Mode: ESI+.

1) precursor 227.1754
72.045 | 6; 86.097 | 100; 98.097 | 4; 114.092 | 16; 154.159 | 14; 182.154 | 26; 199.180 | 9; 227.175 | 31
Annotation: The ion is C12H23N2O2+. Class: Carboxylic acids and derivatives. tR 3.0 min.
Peak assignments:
72.045 C3H6NO+
86.097 C5H12N+
114.092 C6H12NO+
154.159 C10H20N+
182.154 C11H20NO+
199.180 C11H23N2O+
227.175 C12H23N2O2+ precursor

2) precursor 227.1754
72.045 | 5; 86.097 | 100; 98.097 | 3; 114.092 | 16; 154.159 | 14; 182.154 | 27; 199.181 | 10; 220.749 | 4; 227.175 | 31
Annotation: The ion is C12H23N2O2+. Class: Carboxylic acids and derivatives. tR 3.1 min.
Peak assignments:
72.045 C3H6NO+
86.097 C5H12N+
114.092 C6H12NO+
154.159 C10H20N+
182.154 C11H20NO+
199.181 C11H23N2O+
227.175 C12H23N2O2+ precursor

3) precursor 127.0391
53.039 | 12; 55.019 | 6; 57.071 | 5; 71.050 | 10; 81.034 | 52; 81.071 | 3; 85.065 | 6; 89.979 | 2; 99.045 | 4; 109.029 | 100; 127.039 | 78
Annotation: The ion is C6H7O3+. tR 2.9 min.
Peak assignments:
53.039 C4H5+
55.019 C3H3O+
71.050 C4H7O+
81.034 C5H5O+
109.029 C6H5O2+
127.039 C6H7O3+ precursor

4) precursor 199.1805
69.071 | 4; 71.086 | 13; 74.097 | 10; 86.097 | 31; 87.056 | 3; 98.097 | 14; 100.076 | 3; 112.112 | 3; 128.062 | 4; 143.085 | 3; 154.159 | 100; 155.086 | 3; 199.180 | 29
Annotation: The ion is C11H23N2O+. Possibly formed in the source. tR 3.0 min.
Peak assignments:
69.071 C5H9+
71.086 C5H11+
74.097 C4H12N+
86.097 C5H12N+
98.097 C6H12N+
154.159 C10H20N+
199.180 C11H23N2O+ precursor

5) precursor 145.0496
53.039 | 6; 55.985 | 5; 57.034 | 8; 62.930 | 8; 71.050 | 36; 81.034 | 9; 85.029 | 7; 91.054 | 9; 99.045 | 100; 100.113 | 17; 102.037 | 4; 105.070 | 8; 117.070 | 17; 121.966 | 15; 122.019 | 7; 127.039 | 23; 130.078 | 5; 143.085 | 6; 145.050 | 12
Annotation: The ion is C6H9O4+. Possibly formed in the source. tR 3.1 min.
Peak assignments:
53.039 C4H5+
57.034 C3H5O+
71.050 C4H7O+
81.034 C5H5O+
85.029 C4H5O2+
99.045 C5H7O2+
127.039 C6H7O3+
145.050 C6H9O4+ precursor

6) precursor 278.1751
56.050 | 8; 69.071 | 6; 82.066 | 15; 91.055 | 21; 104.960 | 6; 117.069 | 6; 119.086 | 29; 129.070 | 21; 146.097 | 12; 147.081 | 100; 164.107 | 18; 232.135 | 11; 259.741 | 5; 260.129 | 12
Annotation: The ion is C16H24NO3+. tR 2.9 min.
Peak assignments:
56.050 C3H6N+
69.071 C5H9+
82.066 C5H8N+
91.055 C7H7+
119.086 C9H11+
129.070 C10H9+
146.097 C10H12N+
147.081 C10H11O+
164.107 C10H14NO+
232.135 C14H18NO2+

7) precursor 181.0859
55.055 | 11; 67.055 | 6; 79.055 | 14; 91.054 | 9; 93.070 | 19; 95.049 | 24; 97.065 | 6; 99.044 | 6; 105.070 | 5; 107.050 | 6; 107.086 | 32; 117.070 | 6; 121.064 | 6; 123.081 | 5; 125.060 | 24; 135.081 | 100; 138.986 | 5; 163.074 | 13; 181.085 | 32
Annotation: The ion is C10H13O3+. tR 3.0 min.
Peak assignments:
55.055 C4H7+
67.055 C5H7+
79.055 C6H7+
91.054 C7H7+
93.070 C7H9+
95.049 C6H7O+
97.065 C6H9O+
99.044 C5H7O2+
105.070 C8H9+
107.050 C7H7O+
107.086 C8H11+
117.070 C9H9+
121.064 C8H9O+
123.081 C8H11O+
125.060 C7H9O2+
135.081 C9H11O+
181.085 C10H13O3+ precursor

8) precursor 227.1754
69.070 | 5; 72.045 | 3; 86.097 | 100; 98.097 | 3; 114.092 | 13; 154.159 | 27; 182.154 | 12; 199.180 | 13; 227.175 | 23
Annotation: The ion is C12H23N2O2+. Class: Carboxylic acids and derivatives. tR 2.9 min.
Peak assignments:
69.070 C5H9+
86.097 C5H12N+
114.092 C6H12NO+
154.159 C10H20N+
182.154 C11H20NO+
199.180 C11H23N2O+
227.175 C12H23N2O2+ precursor

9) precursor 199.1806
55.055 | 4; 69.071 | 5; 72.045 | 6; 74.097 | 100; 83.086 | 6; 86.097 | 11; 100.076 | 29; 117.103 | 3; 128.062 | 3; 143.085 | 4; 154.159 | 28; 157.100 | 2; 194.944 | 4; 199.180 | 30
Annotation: The ion is C11H23N2O+. Class: Organic carbonic acids and derivatives. Possibly formed in the source. tR 2.9 min.
Peak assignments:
69.071 C5H9+
72.045 C3H6NO+
74.097 C4H12N+
83.086 C6H11+
86.097 C5H12N+
100.076 C5H10NO+
154.159 C10H20N+
199.180 C11H23N2O+ precursor

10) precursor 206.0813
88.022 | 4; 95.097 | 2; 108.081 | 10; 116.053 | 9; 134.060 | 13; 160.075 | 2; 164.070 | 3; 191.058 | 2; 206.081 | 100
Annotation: C11H12NO3+; most likely C11H11NO3 as [M+H]+. No structure assigned. tR 3.1 min.
Peak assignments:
108.081 C7H10N+
134.060 C8H8NO+
164.070 C9H10NO2+
191.058 C10H9NO3+•
206.081 C11H12NO3+ precursor

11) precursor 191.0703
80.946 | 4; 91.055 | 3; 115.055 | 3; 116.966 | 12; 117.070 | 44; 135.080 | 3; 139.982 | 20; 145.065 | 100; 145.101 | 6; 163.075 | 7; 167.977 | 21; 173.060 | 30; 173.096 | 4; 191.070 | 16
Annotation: The ion is C11H11O3+. tR 2.9 min.
Peak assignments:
117.070 C9H9+
145.065 C10H9O+
163.075 C10H11O2+
173.060 C11H9O2+
191.070 C11H11O3+ precursor
Candidates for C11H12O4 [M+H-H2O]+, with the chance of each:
Benzylsuccinic acid, O=C(O)CC(Cc1ccccc1)C(=O)O: 0.30
not listed: 0.70

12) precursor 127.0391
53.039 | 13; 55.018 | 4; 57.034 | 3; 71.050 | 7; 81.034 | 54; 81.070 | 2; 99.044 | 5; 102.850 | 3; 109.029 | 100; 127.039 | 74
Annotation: The ion is C6H7O3+. tR 3.0 min.
Peak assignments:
53.039 C4H5+
55.018 C3H3O+
71.050 C4H7O+
81.034 C5H5O+
99.044 C5H7O2+
109.029 C6H5O2+
127.039 C6H7O3+ precursor

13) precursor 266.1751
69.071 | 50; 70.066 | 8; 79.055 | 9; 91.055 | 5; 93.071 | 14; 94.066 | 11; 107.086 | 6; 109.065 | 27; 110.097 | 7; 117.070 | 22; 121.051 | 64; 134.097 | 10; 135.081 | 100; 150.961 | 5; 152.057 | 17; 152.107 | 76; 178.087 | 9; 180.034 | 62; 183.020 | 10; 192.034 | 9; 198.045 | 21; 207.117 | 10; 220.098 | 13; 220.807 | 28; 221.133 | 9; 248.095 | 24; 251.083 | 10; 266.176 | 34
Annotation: The ion is C15H24NO3+. tR 2.9 min.
Peak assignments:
69.071 C5H9+
70.066 C4H8N+
79.055 C6H7+
91.055 C7H7+
93.071 C7H9+
94.066 C6H8N+
107.086 C8H11+
109.065 C7H9O+
110.097 C7H12N+
117.070 C9H9+
134.097 C9H12N+
135.081 C9H11O+
152.107 C9H14NO+
178.087 C10H12NO2+
266.176 C15H24NO3+ precursor

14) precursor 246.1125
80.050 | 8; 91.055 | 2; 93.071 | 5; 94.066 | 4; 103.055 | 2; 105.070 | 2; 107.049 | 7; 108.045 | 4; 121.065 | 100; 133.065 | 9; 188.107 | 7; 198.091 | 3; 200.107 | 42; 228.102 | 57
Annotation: The ion is C14H16NO3+. tR 2.8 min.
Peak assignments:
80.050 C5H6N+
93.071 C7H9+
94.066 C6H8N+
107.049 C7H7O+
121.065 C8H9O+
133.065 C9H9O+
188.107 C12H14NO+
200.107 C13H14NO+
228.102 C14H14NO2+

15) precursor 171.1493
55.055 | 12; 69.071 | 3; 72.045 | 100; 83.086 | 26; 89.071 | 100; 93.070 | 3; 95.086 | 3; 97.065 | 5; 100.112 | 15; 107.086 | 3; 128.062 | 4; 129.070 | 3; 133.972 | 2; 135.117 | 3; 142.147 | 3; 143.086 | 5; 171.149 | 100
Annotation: C9H19N2O+; most likely C9H18N2O as [M+H]+. No structure assigned. tR 2.9 min.
Peak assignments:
55.055 C4H7+
72.045 C3H6NO+
83.086 C6H11+
89.071 C3H9N2O+
97.065 C6H9O+
100.112 C6H14N+
171.149 C9H19N2O+ precursor
Candidates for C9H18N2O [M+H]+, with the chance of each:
3-Cyclohexyl-1,1-dimethylurea, CN(C)C(=O)NC1CCCCC1: 0.49
not listed: 0.51

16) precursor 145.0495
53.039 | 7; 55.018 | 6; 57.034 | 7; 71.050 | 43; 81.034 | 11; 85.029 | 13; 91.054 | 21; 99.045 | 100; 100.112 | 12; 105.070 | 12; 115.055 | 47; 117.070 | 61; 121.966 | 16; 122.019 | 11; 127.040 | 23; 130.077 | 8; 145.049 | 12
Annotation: The ion is C6H9O4+. Possibly formed in the source. tR 3.0 min.
Peak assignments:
53.039 C4H5+
55.018 C3H3O+
57.034 C3H5O+
71.050 C4H7O+
81.034 C5H5O+
85.029 C4H5O2+
99.045 C5H7O2+
127.040 C6H7O3+
145.049 C6H9O4+ precursor

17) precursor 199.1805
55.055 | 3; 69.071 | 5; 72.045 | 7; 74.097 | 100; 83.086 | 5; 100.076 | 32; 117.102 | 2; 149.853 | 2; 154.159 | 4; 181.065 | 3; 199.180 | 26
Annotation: The ion is C11H23N2O+. Class: Organic carbonic acids and derivatives. Possibly formed in the source. tR 3.1 min.
Peak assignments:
69.071 C5H9+
72.045 C3H6NO+
74.097 C4H12N+
83.086 C6H11+
100.076 C5H10NO+
199.180 C11H23N2O+ precursor

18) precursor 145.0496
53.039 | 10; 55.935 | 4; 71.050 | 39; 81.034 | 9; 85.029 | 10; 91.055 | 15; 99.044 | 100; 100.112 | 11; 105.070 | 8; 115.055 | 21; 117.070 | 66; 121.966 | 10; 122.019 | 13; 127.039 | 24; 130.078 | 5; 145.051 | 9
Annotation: The ion is C6H9O4+. Possibly formed in the source. tR 2.9 min.
Peak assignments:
53.039 C4H5+
71.050 C4H7O+
81.034 C5H5O+
85.029 C4H5O2+
99.044 C5H7O2+
127.039 C6H7O3+
145.051 C6H9O4+ precursor

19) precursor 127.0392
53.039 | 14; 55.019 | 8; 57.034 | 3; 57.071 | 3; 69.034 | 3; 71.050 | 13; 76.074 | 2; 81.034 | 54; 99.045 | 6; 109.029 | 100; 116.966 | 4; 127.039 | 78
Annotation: The ion is C6H7O3+. tR 2.9 min.
Peak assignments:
53.039 C4H5+
55.019 C3H3O+
71.050 C4H7O+
81.034 C5H5O+
99.045 C5H7O2+
109.029 C6H5O2+
127.039 C6H7O3+ precursor

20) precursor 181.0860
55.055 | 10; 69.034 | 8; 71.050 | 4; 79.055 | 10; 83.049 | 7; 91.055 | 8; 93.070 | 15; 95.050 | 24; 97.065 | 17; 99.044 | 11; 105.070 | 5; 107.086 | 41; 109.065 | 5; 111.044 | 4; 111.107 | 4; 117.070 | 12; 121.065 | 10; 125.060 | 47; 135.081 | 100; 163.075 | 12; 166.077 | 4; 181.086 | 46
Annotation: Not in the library, but it fragments like 4-hydroxyphenylacetic acid (O=C(O)Cc1ccc(O)cc1) offset by +28.0313 = +C2H4. 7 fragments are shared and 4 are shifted. So [M+H]+ of C10H12O3. Treat the relationship as a lead only. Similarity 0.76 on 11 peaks. tR 3.1 min.
Peak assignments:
55.055 C4H7+
71.050 C4H7O+
79.055 C6H7+
83.049 C5H7O+
93.070 C7H9+
95.050 C6H7O+
97.065 C6H9O+
105.070 C8H9+
107.086 C8H11+
111.044 C6H7O2+
125.060 C7H9O2+
135.081 C9H11O+
181.086 C10H13O3+ precursor

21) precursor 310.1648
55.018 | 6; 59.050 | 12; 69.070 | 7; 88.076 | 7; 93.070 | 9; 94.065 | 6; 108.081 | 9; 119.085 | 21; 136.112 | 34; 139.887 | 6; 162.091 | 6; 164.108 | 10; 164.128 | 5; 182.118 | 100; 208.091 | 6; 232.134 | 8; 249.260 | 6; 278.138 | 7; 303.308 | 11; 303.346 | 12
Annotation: The ion is C16H24NO5+. tR 2.9 min.
Peak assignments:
55.018 C3H3O+
59.050 C3H7O+
69.070 C5H9+
88.076 C4H10NO+
93.070 C7H9+
94.065 C6H8N+
108.081 C7H10N+
119.085 C9H11+
136.112 C9H14N+
162.091 C10H12NO+
164.108 C10H14NO+
164.128 C7H18NO3+
182.118 C10H16NO2+
232.134 C14H18NO2+
278.138 C15H20NO4+

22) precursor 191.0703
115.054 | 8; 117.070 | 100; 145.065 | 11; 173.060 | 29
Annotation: The ion is C11H11O3+. tR 3.1 min.
Peak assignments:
115.054 C9H7+
117.070 C9H9+
145.065 C10H9O+
173.060 C11H9O2+

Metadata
Listed for the study as a whole: Botrytis cinerea, Bacillus subtilis
Instrument: Q Exactive HF
Method: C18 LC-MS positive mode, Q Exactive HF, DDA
Study: Botrytis-Bacillus - Interaction
Repository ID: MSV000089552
